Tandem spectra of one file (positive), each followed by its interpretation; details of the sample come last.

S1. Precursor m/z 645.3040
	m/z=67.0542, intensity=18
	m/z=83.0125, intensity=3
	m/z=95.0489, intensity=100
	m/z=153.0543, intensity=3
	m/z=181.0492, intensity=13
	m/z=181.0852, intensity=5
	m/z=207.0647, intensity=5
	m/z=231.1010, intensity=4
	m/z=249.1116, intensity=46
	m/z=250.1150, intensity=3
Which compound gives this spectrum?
Ion formula C38H45O9+; adduct and structure open. Retention time: 7.4 min.
Fragment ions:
  249.1116 = C14H17O4+
  207.0647 = C11H11O4+
  181.0852 = C10H13O3+
  181.0492 = C9H9O4+
  95.0489 = C6H7O+
  67.0542 = C5H7+

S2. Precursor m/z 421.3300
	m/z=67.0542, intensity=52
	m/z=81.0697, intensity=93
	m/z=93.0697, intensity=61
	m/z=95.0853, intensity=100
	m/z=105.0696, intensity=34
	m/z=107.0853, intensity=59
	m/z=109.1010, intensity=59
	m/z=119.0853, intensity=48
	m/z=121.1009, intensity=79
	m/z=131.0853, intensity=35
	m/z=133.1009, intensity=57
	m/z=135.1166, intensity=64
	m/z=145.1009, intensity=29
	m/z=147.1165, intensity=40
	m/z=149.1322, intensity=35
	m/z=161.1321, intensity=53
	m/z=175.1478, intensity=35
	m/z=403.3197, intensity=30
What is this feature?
Likely formula C26H44O4 ([M+H]+, ion C26H45O4+). Retention time: 7.5 min.
Fragment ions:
  403.3197 = C26H43O3+ (H2O lost)
  175.1478 = C13H19+
  161.1321 = C12H17+
  149.1322 = C11H17+
  147.1165 = C11H15+
  145.1009 = C11H13+
  135.1166 = C10H15+
  133.1009 = C10H13+
  131.0853 = C10H11+
  121.1009 = C9H13+
  119.0853 = C9H11+
  109.1010 = C8H13+
  107.0853 = C8H11+
  105.0696 = C8H9+
  95.0853 = C7H11+
  93.0697 = C7H9+
  81.0697 = C6H9+
  67.0542 = C5H7+

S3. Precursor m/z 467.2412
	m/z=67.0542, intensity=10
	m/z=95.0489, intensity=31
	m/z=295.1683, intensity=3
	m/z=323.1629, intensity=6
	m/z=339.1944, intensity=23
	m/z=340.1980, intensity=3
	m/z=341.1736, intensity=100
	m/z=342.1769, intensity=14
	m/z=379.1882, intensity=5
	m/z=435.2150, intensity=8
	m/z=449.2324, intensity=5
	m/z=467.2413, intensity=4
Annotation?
Best ion formula, uncertain: C28H35O6+. Retention time: 7.5 min.
Fragment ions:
  467.2413 = precursor
  449.2324 = C28H33O5+ (H2O lost)
  435.2150 = C27H31O5+ (CH4O lost)
  379.1882 = C24H27O4+ (C4H8O2 lost)
  341.1736 = C21H25O4+
  339.1944 = C22H27O3+
  323.1629 = C21H23O3+
  95.0489 = C6H7O+
  67.0542 = C5H7+

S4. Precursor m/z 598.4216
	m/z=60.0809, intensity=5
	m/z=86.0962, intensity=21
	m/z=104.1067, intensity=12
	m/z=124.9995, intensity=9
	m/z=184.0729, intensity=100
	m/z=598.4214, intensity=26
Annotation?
Ion formula C33H61NO6P+; adduct and structure open. Retention time: 7.5 min.
Fragment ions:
  598.4214 = precursor
  184.0729 = C5H15NO4P+
  124.9995 = C2H6O4P+
  104.1067 = C5H14NO+
  86.0962 = C5H12N+
  60.0809 = C3H10N+

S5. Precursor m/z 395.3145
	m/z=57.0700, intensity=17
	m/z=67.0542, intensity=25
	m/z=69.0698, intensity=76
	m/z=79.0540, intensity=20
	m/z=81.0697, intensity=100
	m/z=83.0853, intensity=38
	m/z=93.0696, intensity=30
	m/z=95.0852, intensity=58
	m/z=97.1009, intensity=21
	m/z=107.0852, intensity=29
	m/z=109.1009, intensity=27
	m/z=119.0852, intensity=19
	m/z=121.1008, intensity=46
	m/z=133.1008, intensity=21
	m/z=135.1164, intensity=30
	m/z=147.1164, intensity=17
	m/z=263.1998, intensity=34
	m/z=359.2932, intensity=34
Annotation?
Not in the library, but it fragments like FA 20:3 offset by +88.0524 = +C4H8O2. Ion C24H43O4+, neutral C24H42O4. The scaffold is a hypothesis. Retention time: 7.9 min.
Fragment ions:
  359.2932 = C24H39O2+ (2 H2O lost)
  263.1998 = C17H27O2+
  147.1164 = C11H15+
  135.1164 = C10H15+
  133.1008 = C10H13+
  121.1008 = C9H13+
  119.0852 = C9H11+
  109.1009 = C8H13+
  107.0852 = C8H11+
  97.1009 = C7H13+
  95.0852 = C7H11+
  93.0696 = C7H9+
  83.0853 = C6H11+
  81.0697 = C6H9+
  79.0540 = C6H7+
  69.0698 = C5H9+
  67.0542 = C5H7+
  57.0700 = C4H9+

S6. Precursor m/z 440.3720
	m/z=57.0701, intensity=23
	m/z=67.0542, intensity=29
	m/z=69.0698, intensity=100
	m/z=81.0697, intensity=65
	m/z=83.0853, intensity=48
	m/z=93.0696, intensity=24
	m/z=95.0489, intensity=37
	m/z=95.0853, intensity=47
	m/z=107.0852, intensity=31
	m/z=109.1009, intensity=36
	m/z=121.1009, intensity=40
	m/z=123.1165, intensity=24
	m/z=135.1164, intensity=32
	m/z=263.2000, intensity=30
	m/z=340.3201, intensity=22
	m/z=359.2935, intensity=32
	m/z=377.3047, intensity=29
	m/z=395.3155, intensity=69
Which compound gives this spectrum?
Ion formula C26H50NO4+; adduct and structure open. Retention time: 7.9 min.
Fragment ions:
  395.3155 = C24H43O4+ (C2H7N lost)
  377.3047 = C24H41O3+ (C2H9NO lost)
  359.2935 = C24H39O2+ (C2H11NO2 lost)
  340.3201 = C21H42NO2+
  135.1164 = C10H15+
  123.1165 = C9H15+
  121.1009 = C9H13+
  109.1009 = C8H13+
  107.0852 = C8H11+
  95.0853 = C7H11+
  95.0489 = C6H7O+
  93.0696 = C7H9+
  83.0853 = C6H11+
  81.0697 = C6H9+
  69.0698 = C5H9+
  67.0542 = C5H7+
  57.0701 = C4H9+

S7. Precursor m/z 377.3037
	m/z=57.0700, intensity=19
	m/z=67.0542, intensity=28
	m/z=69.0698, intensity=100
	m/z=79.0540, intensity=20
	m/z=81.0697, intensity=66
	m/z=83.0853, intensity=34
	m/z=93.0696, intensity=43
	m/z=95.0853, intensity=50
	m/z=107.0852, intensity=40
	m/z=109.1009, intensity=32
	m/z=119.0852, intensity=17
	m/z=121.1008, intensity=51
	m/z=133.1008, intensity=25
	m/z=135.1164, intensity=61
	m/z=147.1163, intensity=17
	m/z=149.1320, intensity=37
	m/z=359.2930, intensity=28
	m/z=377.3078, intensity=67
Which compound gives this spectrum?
Unknown. Retention time: 7.9 min.

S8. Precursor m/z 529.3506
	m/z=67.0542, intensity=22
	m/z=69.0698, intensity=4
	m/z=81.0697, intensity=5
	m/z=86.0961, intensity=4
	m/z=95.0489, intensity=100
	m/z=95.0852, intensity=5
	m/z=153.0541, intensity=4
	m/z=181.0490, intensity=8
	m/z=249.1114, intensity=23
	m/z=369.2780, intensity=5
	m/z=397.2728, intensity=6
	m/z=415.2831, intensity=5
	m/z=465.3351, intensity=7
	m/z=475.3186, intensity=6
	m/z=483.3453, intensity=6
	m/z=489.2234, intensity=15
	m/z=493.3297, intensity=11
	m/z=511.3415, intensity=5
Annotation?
Ion formula C32H49O6+; adduct and structure open. Retention time: 7.9 min.
Fragment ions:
  511.3415 = C32H47O5+ (H2O lost)
  493.3297 = C32H45O4+ (2 H2O lost)
  483.3453 = C31H47O4+ (CH2O2 lost)
  475.3186 = C32H43O3+ (3 H2O lost)
  465.3351 = C31H45O3+ (CH2O2 + H2O lost)
  415.2831 = C26H39O4+
  397.2728 = C26H37O3+
  369.2780 = C25H37O2+
  249.1114 = C14H17O4+
  181.0490 = C9H9O4+
  153.0541 = C8H9O3+
  95.0852 = C7H11+
  95.0489 = C6H7O+
  81.0697 = C6H9+
  69.0698 = C5H9+
  67.0542 = C5H7+

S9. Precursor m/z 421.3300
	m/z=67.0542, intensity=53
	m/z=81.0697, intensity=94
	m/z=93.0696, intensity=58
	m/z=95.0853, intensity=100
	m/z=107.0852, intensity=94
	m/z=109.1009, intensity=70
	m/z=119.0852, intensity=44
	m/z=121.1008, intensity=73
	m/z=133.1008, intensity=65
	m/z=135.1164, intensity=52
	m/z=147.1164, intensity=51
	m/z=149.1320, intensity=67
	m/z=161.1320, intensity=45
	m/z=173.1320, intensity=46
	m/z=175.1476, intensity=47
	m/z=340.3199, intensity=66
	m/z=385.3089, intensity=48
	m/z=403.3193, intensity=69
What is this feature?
Ion formula C26H45O4+; adduct and structure open. Retention time: 8.0 min.
Fragment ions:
  403.3193 = C26H43O3+ (H2O lost)
  385.3089 = C26H41O2+ (2 H2O lost)
  175.1476 = C13H19+
  173.1320 = C13H17+
  161.1320 = C12H17+
  149.1320 = C11H17+
  147.1164 = C11H15+
  135.1164 = C10H15+
  133.1008 = C10H13+
  121.1008 = C9H13+
  119.0852 = C9H11+
  109.1009 = C8H13+
  107.0852 = C8H11+
  95.0853 = C7H11+
  93.0696 = C7H9+
  81.0697 = C6H9+
  67.0542 = C5H7+

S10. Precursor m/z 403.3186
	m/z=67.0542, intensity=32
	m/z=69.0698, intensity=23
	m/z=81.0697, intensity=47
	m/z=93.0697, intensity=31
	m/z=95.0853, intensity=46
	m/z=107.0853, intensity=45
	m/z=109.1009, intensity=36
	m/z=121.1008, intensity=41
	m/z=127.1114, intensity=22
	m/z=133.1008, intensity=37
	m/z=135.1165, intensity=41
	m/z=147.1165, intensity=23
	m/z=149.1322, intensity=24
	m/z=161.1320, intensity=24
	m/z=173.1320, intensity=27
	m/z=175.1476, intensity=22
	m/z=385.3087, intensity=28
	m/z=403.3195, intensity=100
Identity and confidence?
Ion formula C26H43O3+; adduct and structure open. May be an in-source fragment of S9. Retention time: 8.0 min.
Fragment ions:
  403.3195 = precursor
  385.3087 = C26H41O2+ (H2O lost)
  175.1476 = C13H19+
  173.1320 = C13H17+
  161.1320 = C12H17+
  149.1322 = C11H17+
  147.1165 = C11H15+
  135.1165 = C10H15+
  133.1008 = C10H13+
  127.1114 = C8H15O+
  121.1008 = C9H13+
  109.1009 = C8H13+
  107.0853 = C8H11+
  95.0853 = C7H11+
  93.0697 = C7H9+
  81.0697 = C6H9+
  69.0698 = C5H9+
  67.0542 = C5H7+

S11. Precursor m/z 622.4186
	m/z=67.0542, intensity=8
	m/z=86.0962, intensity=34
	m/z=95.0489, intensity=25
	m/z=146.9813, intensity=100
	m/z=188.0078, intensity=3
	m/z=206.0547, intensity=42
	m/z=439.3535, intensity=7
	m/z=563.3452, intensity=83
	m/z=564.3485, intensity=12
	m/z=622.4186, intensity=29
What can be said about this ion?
Ion formula C33H62NNaO6P+; adduct and structure open. This ion alone may not settle the call. Retention time: 8.1 min.
Fragment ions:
  622.4186 = precursor
  563.3452 = C30H53NaO6P+ (C3H9N lost)
  206.0547 = C5H14NNaO4P+
  146.9813 = C2H5NaO4P+
  95.0489 = C6H7O+
  86.0962 = C5H12N+
  67.0542 = C5H7+

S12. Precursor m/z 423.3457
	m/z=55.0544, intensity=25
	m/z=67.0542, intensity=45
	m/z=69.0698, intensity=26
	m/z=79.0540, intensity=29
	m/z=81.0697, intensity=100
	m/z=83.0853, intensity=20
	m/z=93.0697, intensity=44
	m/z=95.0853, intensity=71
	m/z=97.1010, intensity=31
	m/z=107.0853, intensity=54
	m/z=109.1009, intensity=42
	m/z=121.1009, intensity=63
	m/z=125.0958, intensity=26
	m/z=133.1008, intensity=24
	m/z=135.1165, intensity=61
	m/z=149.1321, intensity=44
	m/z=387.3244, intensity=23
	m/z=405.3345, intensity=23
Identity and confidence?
Ion formula C26H47O4+; adduct and structure open. Retention time: 8.1 min.
Fragment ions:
  405.3345 = C26H45O3+ (H2O lost)
  387.3244 = C26H43O2+ (2 H2O lost)
  149.1321 = C11H17+
  135.1165 = C10H15+
  133.1008 = C10H13+
  125.0958 = C8H13O+
  121.1009 = C9H13+
  109.1009 = C8H13+
  107.0853 = C8H11+
  97.1010 = C7H13+
  95.0853 = C7H11+
  93.0697 = C7H9+
  83.0853 = C6H11+
  81.0697 = C6H9+
  79.0540 = C6H7+
  69.0698 = C5H9+
  67.0542 = C5H7+
  55.0544 = C4H7+

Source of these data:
Study organism: Alternaria
Acquired on: Q Exactive
Study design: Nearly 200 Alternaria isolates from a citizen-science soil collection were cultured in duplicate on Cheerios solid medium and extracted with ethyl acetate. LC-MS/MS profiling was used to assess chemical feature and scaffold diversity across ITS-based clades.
Time: 3 weeks
Extract: ethyl acetate
Method: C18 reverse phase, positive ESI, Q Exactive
Material: fungal culture extract
Data set: Chemical and Genetic Fungal Diversity
MassIVE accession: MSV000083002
